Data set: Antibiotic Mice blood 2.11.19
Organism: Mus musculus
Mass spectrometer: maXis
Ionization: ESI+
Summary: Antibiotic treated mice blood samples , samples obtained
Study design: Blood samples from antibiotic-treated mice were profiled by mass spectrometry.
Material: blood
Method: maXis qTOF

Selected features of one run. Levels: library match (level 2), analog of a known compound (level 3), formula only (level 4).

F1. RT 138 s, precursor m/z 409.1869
142.063   458,
144.082   927,
146.058   2556,
159.094   1819,
159.996   360,
170.060   652 <C11H8NO+>,
188.044   389,
188.072   10000 <C11H10NO2+>,
189.070   509 <C15H9+>,
205.095   349
What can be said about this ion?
The ion is C22H25N4O4+. Class: Indoles and derivatives.
Ranked candidates for C11H12N2O2 [2M+H]+: Tryptophan, NC(Cc1c[nH]c2ccccc12)C(=O)O, p=0.30; not listed, p=0.70

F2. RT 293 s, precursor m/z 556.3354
126.023   4185 <C2H8NO3S+>,
159.119   4761 <C9H19S+>,
161.134   4602,
199.150   3499 <C12H23S+>,
211.150   4734 <C13H23S+>,
251.180   3457 <C19H23+>,
253.197   7793,
269.192   7197,
349.291   4243,
367.303   4614,
377.289   10000,
395.298   8169,
502.303   8135 <C29H44NO4S+>,
520.313   3054 <C29H46NO5S+>
What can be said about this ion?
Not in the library, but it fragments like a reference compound (CC(C=CC(=O)NCCS(=O)(=O)O)C1CCC2C3C(O)C(O)C4CC(O)CCC4(C)C3CCC12C) offset by +42.0470 = +C3H6. That gives C29H49NO7S ([M+H]+). The scaffold is a hypothesis.

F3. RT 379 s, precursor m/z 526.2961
91.053   1929 <C7H7+>,
93.069   1064 <C7H9+>,
107.086   1029 <C8H11+>,
117.072   1772,
119.087   2250,
131.087   1937,
135.118   1296 <C10H15+>,
143.088   984,
145.103   2240,
147.117   1555 <C11H15+>,
157.108   1078,
171.118   1216 <C13H15+>,
385.275   10000 <C25H37O3+>,
386.279   3059
What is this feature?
The ion is C27H45NO7P+. Class: Glycerophospholipids.

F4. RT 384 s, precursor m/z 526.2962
91.054   4377 <C7H7+>,
93.070   2191 <C7H9+>,
98.983   2842 <H4O4P+>,
105.071   3320 <C8H9+>,
117.070   3972 <C9H9+>,
119.085   3125 <C9H11+>,
131.087   6763 <C10H11+>,
133.102   4551 <C10H13+>,
143.087   2888,
145.101   3967 <C11H13+>,
147.117   2422 <C11H15+>,
354.279   4587,
385.274   10000 <C25H37O3+>,
386.280   2520 <C21H41NO3P+>
What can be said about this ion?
The ion is C27H45NO7P+. Class: Glycerophospholipids.

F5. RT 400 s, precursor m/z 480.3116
79.053   778 <C6H7+>,
95.083   1411,
97.102   1644 <C7H13+>,
109.103   1226,
121.101   800 <C9H13+>,
135.120   695,
149.132   655 <C11H17+>,
153.132   615,
167.148   668,
184.074   743,
308.291   1134,
339.246   923,
339.291   10000 <C21H39O3+>,
340.298   1548
Annotation?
The ion is C23H47NO7P+. Class: Glycerophospholipids.

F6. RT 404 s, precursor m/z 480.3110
95.085   520 <C7H11+>,
98.983   538 <H4O4P+>,
109.100   457 <C8H13+>,
121.102   519 <C9H13+>,
135.116   435 <C10H15+>,
149.134   342,
153.128   282,
155.010   404 <C3H8O5P+>,
216.066   356,
265.253   553 <C18H33O+>,
308.297   2224 <C20H38NO+>,
309.300   669,
339.291   10000 <C21H39O3+>,
340.294   2360
What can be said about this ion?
Lipid: LPE 18:1 (C23H46NO7P, [M+H]+). The chain is known only by its carbons and double bonds.

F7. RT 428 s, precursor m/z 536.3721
100.114   1361,
104.107   2556 <C5H14NO+>,
105.099   301,
124.996   435,
135.120   332,
184.075   10000,
185.082   696 <C9H13O4+>,
269.047   269,
324.867   274,
339.291   341,
340.292   310,
478.347   269,
519.382   265,
536.373   674 <C27H55NO7P+ (precursor)>
Annotation?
[M+H]+ of LPC 19:1, C27H54NO7P (rule-based lipid annotation).

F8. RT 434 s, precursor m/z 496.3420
98.988   409,
104.106   3064 <C5H14NO+>,
105.113   772,
124.996   456,
181.025   386,
184.074   10000,
185.078   1076,
313.279   707
Annotation?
lysophosphatidylcholine; LPC 16:0; C24H50NO7P; [M+H]+.

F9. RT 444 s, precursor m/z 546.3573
86.098   903,
104.106   6699 <C5H14NO+>,
105.107   676,
111.117   356,
146.983   2632 <C2H5NaO4P+>,
184.076   1378,
216.977   681,
228.980   331,
341.307   3464 <C21H41O3+>,
342.315   480,
443.249   456,
487.283   10000 <C23H45NaO7P+>,
488.284   2898,
546.361   871
Which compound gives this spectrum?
Level 3: C26H54NO7P | [M+Na]+ | LPC 18:0 or isomer. The spectrum gives chain length, not branching or attachment site. (lysophosphatidylcholine)

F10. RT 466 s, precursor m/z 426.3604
85.027   10000 <C4H5O2+>,
93.069   1143 <C7H9+>,
95.086   645 <C7H11+>,
109.100   831,
144.101   1843 <C7H14NO2+>,
145.109   866,
163.015   1331,
184.073   1517,
265.256   596,
269.175   555 <C15H25O4+>,
283.186   769,
337.200   756,
351.188   547,
426.361   2966 <C25H48NO4+ (precursor)>
Annotation?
The ion is C25H48NO4+. Class: Fatty Acyls.

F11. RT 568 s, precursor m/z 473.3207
197.096   526,
249.068   6328 <C13H14O3P+>,
250.072   1456,
305.065   638,
305.134   7075,
306.136   2483,
361.194   10000 <C21H30O3P+>,
362.192   1371,
363.203   811
Annotation?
Ion C29H46O3P+, likely [M+H]+ of C29H45O3P; structure open. Class: Benzene and substituted derivatives.
Ranked candidates for C29H45O3P [M+H]+: CC(C)(C)c1ccc(OP(C)(=O)Oc2ccc(C(C)(C)C)cc2C(C)(C)C)c(C(C)(C)C)c1, p=0.25; bis(2,4-ditert-butylphenyl) methyl phosphite, COP(Oc1ccc(C(C)(C)C)cc1C(C)(C)C)Oc1ccc(C(C)(C)C)cc1C(C)(C)C, p=0.14; Cc1cc(C(C)(C)C)c(OP(O)Oc2ccc(C(C)(C)C)cc2C(C)(C)C)c(C(C)(C)C)c1, p=0.11; not listed, p=0.50

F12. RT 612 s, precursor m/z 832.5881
86.101   507,
138.056   453 <C7H8NO2+>,
146.982   804,
149.133   649 <C11H17+>,
184.074   10000,
185.083   1257 <C9H13O4+>,
208.005   1561,
268.001   2015 <C10H7NO6P+>,
284.003   1812,
285.003   460,
538.343   487,
551.492   771,
560.238   521,
651.534   1149
What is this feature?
Ion C48H83NO8P+, likely [M+H]+ of C48H82NO8P; structure open. Class: Glycerophospholipids.

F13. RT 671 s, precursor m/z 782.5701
86.098   609,
146.982   9150 <C2H5NaO4P+>,
164.995   428,
184.073   10000,
239.244   370,
467.252   392,
577.521   1331,
578.540   440,
599.503   2173,
600.505   743,
723.502   1541,
724.503   919,
725.518   316,
782.574   1968 <C42H82NNaO8P+ (precursor)>
Which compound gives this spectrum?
The ion is C42H82NNaO8P+. Class: Glycerophospholipids.

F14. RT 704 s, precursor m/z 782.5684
122.097   968 <C8H12N+>,
124.089   2817,
146.983   10000,
184.074   9136,
496.322   577,
577.522   1107,
597.476   796,
599.502   4285,
600.512   809,
663.461   829,
721.507   650,
723.500   3096 <C39H73NaO8P+>,
724.486   1088 <C38H72NNaO8P+>,
724.523   829
Annotation?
The ion is C42H82NNaO8P+. Class: Glycerophospholipids.

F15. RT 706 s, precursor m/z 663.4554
383.141   751 <C22H24O4P+>,
439.148   419,
439.203   3547 <C26H32O4P+>,
440.213   768,
495.120   231,
495.265   10000 <C30H40O4P+>,
496.270   4045,
497.265   227,
551.330   5571 <C34H48O4P+>,
552.331   2018,
553.343   343,
607.398   3699,
608.398   1566,
609.386   278
Identity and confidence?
C42H63O4P, seen as [M+H]+. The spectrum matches Tris(2,4-di-tert-butylphenyl)phosphate, CC(C)(C)c1cc(C(C)(C)C)ccc1OP(=O)(Oc1ccc(C(C)(C)C)cc1C(C)(C)C)Oc1ccc(C(C)(C)C)cc1C(C)(C)C (MSI level 2). Class: Organic acids and derivatives > Organic phosphoric acids and derivatives.

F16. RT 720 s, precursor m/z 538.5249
105.075   559,
135.109   640,
227.058   541,
252.269   1019 <C17H34N+>,
253.260   901,
264.268   10000 <C18H34N+>,
265.271   1578,
282.282   1696,
283.287   613
Best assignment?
Head-group and chain ions give ceramide: Cer 18:1;O2/16:0, C34H67NO3, [M+H]+.

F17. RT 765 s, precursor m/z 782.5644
86.097   1252 <C5H12N+>,
146.981   10000 <C2H5NaO4P+>,
184.072   6738,
575.505   593,
577.519   2172,
578.513   1112,
599.500   5498,
600.510   1267,
723.496   2534 <C39H73NaO8P+>,
724.499   1267,
725.539   927,
726.509   690 <C38H74NNaO8P+>,
780.525   563,
782.557   3328
Which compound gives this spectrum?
[M+Na]+ of PC 34:1, C42H82NO8P.

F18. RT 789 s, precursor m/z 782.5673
86.097   532 <C5H12N+>,
146.982   5981 <C2H5NaO4P+>,
184.073   10000,
577.505   765,
578.523   466,
599.504   2620,
600.487   476,
600.514   481,
601.509   451,
722.473   428,
723.494   2500 <C39H73NaO8P+>,
724.500   907,
780.563   570,
782.570   3499
Which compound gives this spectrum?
The ion is C42H82NNaO8P+. Class: Glycerophospholipids.
